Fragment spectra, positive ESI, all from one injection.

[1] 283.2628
> 81.0698 | 345 C6H9+
> 83.0852 | 697 C6H11+
> 85.1006 | 494 C6H13+
> 93.0697 | 372 C7H9+
> 95.0857 | 455 C7H11+
> 97.1012 | 539 C7H13+
> 107.0847 | 330 C8H11+
> 109.1021 | 391
> 111.1148 | 364
> 125.0954 | 279 C8H13O+
> 135.1159 | 369 C10H15+
> 139.1104 | 558
> 149.1314 | 319 C11H17+
> 153.1263 | 366 C10H17O+
> 163.1482 | 317
> 177.1620 | 273
> 247.2409 | 999 C18H31+
> 265.2529 | 654 C18H33O+
ID: Composition C18H35O2+; not identified further. RT = 294 s

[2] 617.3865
> 255.2304 | 11 C16H31O2+
> 257.2397 | 7
> 305.1556 | 6 C12H26NaO7+
> 349.1839 | 9
> 363.1601 | 37 C14H28NaO9+
> 364.1648 | 6
> 389.1817 | 7
> 407.1894 | 40
> 559.3801 | 105
> 560.3834 | 22
> 573.3644 | 6
> 614.3981 | 5
> 617.3866 | 999 C30H58NaO11+ (precursor)
ID: Ion C30H58NaO11+, likely [M+Na]+ of C30H58O11; structure open. RT = 295 s.
Possible structures for C30H58O11 [M+Na]+ (probability): CCCCCCCCCCCCCC(=O)OCCOCCOCCOCCOCCOCCOCCOCC(=O)O (in silico), p=22%; other, p=78%

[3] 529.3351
> 89.0593 | 8 C4H9O2+
> 255.2340 | 6
> 256.2356 | 8
> 275.1086 | 23 C10H20NaO7+
> 301.1285 | 5
> 319.1358 | 117 C12H24NaO8+
> 320.1413 | 13
> 471.3277 | 67 C24H48NaO7+
> 472.3346 | 20
> 485.3094 | 8
> 529.3347 | 999 C26H50NaO9+ (precursor)
ID: Ion C26H50NaO9+, likely [M+Na]+ of C26H50O9; structure open. RT = 302 s.
Possible structures for C26H50O9 [M+Na]+ (probability): CCCCCCCCCCCCCC(=O)OCCOCCOCCOCCOCCOCC(=O)O (in silico), p=21%; other, p=79%

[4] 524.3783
> 95.0870 | 32
> 103.0394 | 43 C4H7O3+
> 104.1050 | 26
> 124.9998 | 27
> 133.0838 | 40
> 184.0736 | 166
> 227.2025 | 27
> 255.2304 | 999 C16H31O2+
> 256.2338 | 158
> 257.2387 | 31
> 287.2768 | 33
> 319.1352 | 122
> 463.2979 | 27
> 471.3284 | 76 C26H47O7+
> 489.3426 | 44 C26H49O8+
> 521.3394 | 40
> 522.3492 | 47
> 524.3724 | 157 C26H54NO9+ (precursor)
ID: Ion C26H54NO9+, likely [M+NH4]+ of C26H50O9; structure open. Another ion of the same compound would help confirm this. RT = 303 s

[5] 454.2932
> 85.1010 | 42 C6H13+
> 87.0435 | 52 C4H7O2+
> 89.0592 | 249 C4H9O2+
> 95.0847 | 47 C7H11+
> 133.0859 | 211 C6H13O3+
> 155.0117 | 29
> 173.0210 | 26
> 177.1131 | 97
> 183.1743 | 51 C12H23O+
> 216.0620 | 39
> 227.2003 | 739 C14H27O2+
> 228.2034 | 103
> 282.2795 | 134 C18H36NO+
> 283.2823 | 43
> 313.2739 | 999 C19H37O3+
> 314.2790 | 198
> 393.2380 | 95 C19H38O6P+
> 436.2856 | 60
ID: lysophosphatidylethanolamine; LPE 16:0; C21H44NO7P; [M+H]+. RT = 248 s

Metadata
Source: Homo sapiens
Instrument: maXis
Extract: 90% ethanol
Material: feces (swab extract)
Data set: AMG 500 09202016
Tags: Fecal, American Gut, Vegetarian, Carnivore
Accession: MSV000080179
